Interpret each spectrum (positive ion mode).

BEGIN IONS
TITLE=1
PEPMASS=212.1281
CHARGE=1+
95.085 999 C7H11+
81.033 257 C5H5O+
123.080 177 C8H11O+ loss of C3H7NO2
81.069 143 C6H9+
93.070 100 C7H9+
95.048 68 C6H7O+
90.055 42 C3H8NO2+
123.882 41
END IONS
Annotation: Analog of *N=CC(=O)O with * = one 8:1 acyl chain; mass difference +14.0157, +CH2. 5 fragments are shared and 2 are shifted. So [M+H]+ of C11H17NO3. Most simply one more CH2 (methylated form or homolog), position undetermined. The scaffold is a hypothesis. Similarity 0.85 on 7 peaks. Retention 428 s.

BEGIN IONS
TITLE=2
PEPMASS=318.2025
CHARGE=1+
159.112 999 C7H15N2O2+
114.091 154 C6H12NO+
86.096 105 C5H12N+
173.128 86 C8H17N2O2+
87.055 86 C3H7N2O+
100.849 35
END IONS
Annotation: Likely formula C14H27N3O5 ([M+H]+, ion C14H28N3O5+). Likely class: Carboxylic acids and derivatives. (p = 0.97). Retention 430 s.
Chance of each structure for C14H27N3O5 [M+H]+: 0.14 Ser-Val-Leu, CC(C)CC(NC(=O)C(NC(=O)C(N)CO)C(C)C)C(=O)O; 0.07 Ser-Val-Ile, CCC(C)C(NC(=O)C(NC(=O)C(N)CO)C(C)C)C(=O)O; 0.79 something else

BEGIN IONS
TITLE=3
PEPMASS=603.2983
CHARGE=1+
230.077 999 C8H12N3O5+
343.161 401 C16H25NO7+•
86.096 311 C5H12N+
202.082 309 C7H12N3O4+
284.124 163 C14H20O6+•
184.072 119 C7H10N3O3+
326.135 114 C16H22O7+•
199.180 100 C11H23N2O+
308.124 84
261.144 82
185.056 82
212.067 75 C8H10N3O4+
325.151 57
213.051 46
END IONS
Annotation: Likely formula C25H42N6O11 ([M+H]+, ion C25H43N6O11+). Likely class: Carboxylic acids and derivatives. (p = 0.99). Retention 433 s.

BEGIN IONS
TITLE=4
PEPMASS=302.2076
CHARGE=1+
143.117 999 C7H15N2O+
86.096 796 C5H12N+
84.044 223 C4H6NO+
130.049 161 C5H8NO3+
157.132 161 C8H17N2O+
202.081 119 C7H12N3O4+
184.072 116 C9H12O4+•
102.055 101 C4H8NO2+
185.055 100
132.102 92 C6H14NO2+
230.078 82
143.046 73
201.210 70
167.044 62
END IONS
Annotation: Likely formula C14H27N3O4 ([M+H]+, ion C14H28N3O4+). (p = 0.99). Retention 437 s.

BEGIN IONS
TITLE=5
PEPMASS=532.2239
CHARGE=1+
145.086 999 C7H13O3+
127.075 108 C7H11O2+
131.070 63 C6H11O3+
128.990 34
278.702 32
403.775 31
END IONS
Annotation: Likely formula C20H34O15 ([M+NH4]+, ion C20H38NO15+). (p = 0.97). Retention 448 s.

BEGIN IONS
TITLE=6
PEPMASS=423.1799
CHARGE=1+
149.074 999 C5H13N2OS+
180.065 331 C9H10NO3+
405.170 285
293.117 250
261.127 211 C11H21N2O3S+
132.048 133 C5H10NOS+
102.037 125 C4H8NS+
131.064 117 C5H11N2S+
175.054 107
198.076 104 C9H12NO4+
184.096 82 C9H14NO3+
142.086 77 C7H12NO2+
154.086 75 C8H12NO2+
126.054 73 C6H8NO2+
END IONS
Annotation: Likely formula C17H30N2O8S ([M+H]+, ion C17H31N2O8S+). (p = 0.97). Retention 451 s.
Chance of each structure for C17H30N2O8S [M+H]+: 0.11 CC(C)(CO)C(O)C(=O)NCCC(=O)NCCSC(=O)CC(O)CCC(=O)O; 0.05 CC(O)(CC(=O)O)CC(=O)SCCNC(=O)CCNC(=O)C(O)C(C)(C)CO (in silico); 0.84 something else

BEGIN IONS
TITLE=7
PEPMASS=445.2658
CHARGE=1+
86.096 999 C5H12N+
157.133 787 C8H17N2O+
185.128 640 C9H17N2O2+
148.060 406 C5H10NO4+
261.144 275 C11H21N2O5+
130.050 34
343.128 32
181.146 30
END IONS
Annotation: Likely formula C20H36N4O7 ([M+H]+, ion C20H37N4O7+). (p = 0.99). Retention 455 s.

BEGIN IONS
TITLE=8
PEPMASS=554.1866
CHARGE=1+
181.049 999 C9H9O4+
195.065 146 C10H11O4+
166.086 78 C9H12NO2+
149.059 61 C9H9O2+
212.092 56
470.151 56
331.306 48
END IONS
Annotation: Composition C25H32NO13+; not identified further. Likely class: Tannins. (p = 0.99). Retention 457 s.

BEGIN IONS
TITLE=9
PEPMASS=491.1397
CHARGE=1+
145.085 999 C7H13O3+
127.075 296 C7H11O2+
429.174 124
131.070 103 C6H11O3+
334.678 64
157.013 61 C6H5O5+
149.059 61 C9H9O2+
97.028 60 C5H5O2+
END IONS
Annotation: The ion is best explained as C20H27O14+. Retention 462 s.

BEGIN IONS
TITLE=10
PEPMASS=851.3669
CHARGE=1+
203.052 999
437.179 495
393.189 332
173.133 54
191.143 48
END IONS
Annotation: Unknown. Retention 462 s.

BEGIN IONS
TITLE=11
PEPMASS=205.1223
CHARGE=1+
159.116 999 C12H15+ loss of CH2O2
187.111 851 C13H15O+ loss of H2O
117.070 379 C9H9+ loss of C4H8O2
145.101 307 C11H13+ loss of C2H4O2
131.085 305 C10H11+ loss of C3H6O2
105.069 271 C8H9+
144.093 271 C11H12+•
119.085 239 C9H11+ loss of C4H6O2
145.064 221 C10H9O+ loss of C3H8O
91.054 160 C7H7+
129.070 132 C10H9+ loss of C3H8O2
163.075 132 C10H11O2+ loss of C3H6
172.087 110 C12H12O+•
149.059 108 C9H9O2+ loss of C4H8
END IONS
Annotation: Composition C13H17O2+; not identified further. (p = 1.00). Retention 470 s.

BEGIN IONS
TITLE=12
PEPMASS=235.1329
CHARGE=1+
145.101 999 C11H13+ loss of C3H6O3
187.111 491 C13H15O+ loss of CH4O2
157.101 411 C12H13+ loss of C2H6O3
159.116 372 C12H15+ loss of C2H4O3
131.085 351 C10H11+
173.132 281 C13H17+ loss of CH2O3
143.085 274 C11H11+ loss of C3H8O3
156.093 269 C12H12+•
171.116 261 C13H15+ loss of CH2O2 + H2O
105.069 230 C8H9+
117.069 212 C9H9+
205.122 193 C13H17O2+ loss of CH2O
129.069 175 C10H9+
119.085 160 C9H11+
END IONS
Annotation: Level 3: related to the [M+H-H2O]+ ion of 10,12-dihydroxy-9-methyl-4,13-dimethylene-6-oxatricyclo[7.4.0.0<3,7>]tridecan- 5-one, C=C1C(=O)OC2CC3(C)C(O)CC(O)C(=C)C3CC12, with -C (-12.0000 Da). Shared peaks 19, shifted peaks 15. That gives C14H19O3+. Treat the relationship as a lead only. Retention 471 s.

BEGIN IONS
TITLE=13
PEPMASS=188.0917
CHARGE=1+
84.044 999 C4H6NO+
85.028 281 C4H5O2+
83.049 45 C5H7O+
110.060 36
126.055 33
100.076 32
82.065 30
END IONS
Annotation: Composition C8H14NO4+; not identified further. (p = 1.00). Retention 489 s.

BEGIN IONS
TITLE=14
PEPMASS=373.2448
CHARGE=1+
86.096 999 C5H12N+
196.144 720 C10H18N3O+
201.054 588 C12H9O3+
157.133 549 C8H17N2O+
197.128 424 C10H17N2O2+
129.065 236 C5H9N2O2+
214.154 140 C10H20N3O2+
293.081 140
185.128 135 C9H17N2O2+
137.059 131 C8H9O2+
265.085 124
132.102 116 C6H14NO2+
189.123 110 C8H17N2O3+
83.060 78 C4H7N2+
END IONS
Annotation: Likely formula C17H32N4O5 ([M+H]+, ion C17H33N4O5+). (p = 0.98). Retention 494 s.

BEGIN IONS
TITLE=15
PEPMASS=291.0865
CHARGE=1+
189.055 999 C11H9O3+
207.065 122 C11H11O4+ loss of C4H4O2
161.059 104 C10H9O2+
203.107 75
217.050 68
174.031 47
END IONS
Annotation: Composition C15H15O6+; not identified further. (p = 1.00). Retention 495 s.

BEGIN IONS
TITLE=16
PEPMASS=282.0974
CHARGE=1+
121.064 999 C8H9O+
93.069 419 C7H9+
107.049 375 C7H7O+
149.059 319 C9H9O2+
88.039 279 C3H6NO2+
134.096 70 C9H12N+
218.080 52 C12H12NO3+ loss of CH2O2 + H2O
223.021 48
235.204 48
176.071 46 C10H10NO2+
88.087 45
103.923 44
END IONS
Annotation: Likely formula C13H15NO6 ([M+H]+, ion C13H16NO6+). Likely class: Carboxylic acids and derivatives. (p = 0.98). Retention 502 s.

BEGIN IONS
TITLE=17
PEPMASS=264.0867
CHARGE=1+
121.064 999 C8H9O+
93.069 453 C7H9+
107.049 221 C7H7O+
149.059 204 C9H9O2+
95.049 149 C6H7O+
91.054 134 C7H7+
148.075 101 C9H10NO+
88.039 68 C3H6NO2+
105.044 63
83.064 61
81.070 57 C6H9+
110.139 56
END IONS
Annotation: Composition C13H14NO5+; not identified further. (p = 0.96). Retention 503 s.

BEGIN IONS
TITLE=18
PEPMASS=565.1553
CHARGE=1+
379.081 999
325.070 477 C18H13O6+
349.070 420
337.070 365 C19H13O6+
391.081 300
433.091 290 C24H17O8+
397.091 290 C21H17O8+
295.060 268 C17H11O5+
409.092 248
307.060 246 C18H11O5+
403.081 231 C23H15O7+
445.092 168
451.102 152 C24H19O9+
427.098 138
END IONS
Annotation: C26H28O14, seen as [M+H]+. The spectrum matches Isoschaftoside, O=c1cc(-c2ccc(O)cc2)oc2c(C3OC(CO)C(O)C(O)C3O)c(O)c(C3OCC(O)C(O)C3O)c(O)c12 (MSI level 2). Compound class: Phenylpropanoids and polyketides / Flavonoids. Retention 503 s.

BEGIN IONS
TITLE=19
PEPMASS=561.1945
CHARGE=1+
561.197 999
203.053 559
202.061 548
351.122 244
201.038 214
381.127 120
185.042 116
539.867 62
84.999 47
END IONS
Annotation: Unknown. Retention 509 s.

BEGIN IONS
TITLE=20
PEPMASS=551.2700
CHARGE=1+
191.143 999 C13H19O+
149.096 826 C10H13O+
209.153 735 C13H21O2+
173.132 511 C13H17+
163.148 466 C12H19+
161.059 387 C10H9O2+
121.101 242 C9H13+
149.132 200 C11H17+
191.070 186 C11H11O3+
151.111 186 C10H15O+
135.080 174 C9H11O+
107.085 171 C8H11+
121.065 147 C8H9O+
123.080 147 C8H11O+
END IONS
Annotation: Composition C25H43O13+; not identified further. (p = 1.00). Retention 512 s.

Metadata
Organism or sample type: Sorghum bicolor
MS platform: Orbitrap Fusion
Sample metadata: material: root; strain: accession PI29; method: HSS T3 reversed-phase LC, positive ESI, Orbitrap Fusion
Dataset: Sorghum Root Metabolomics
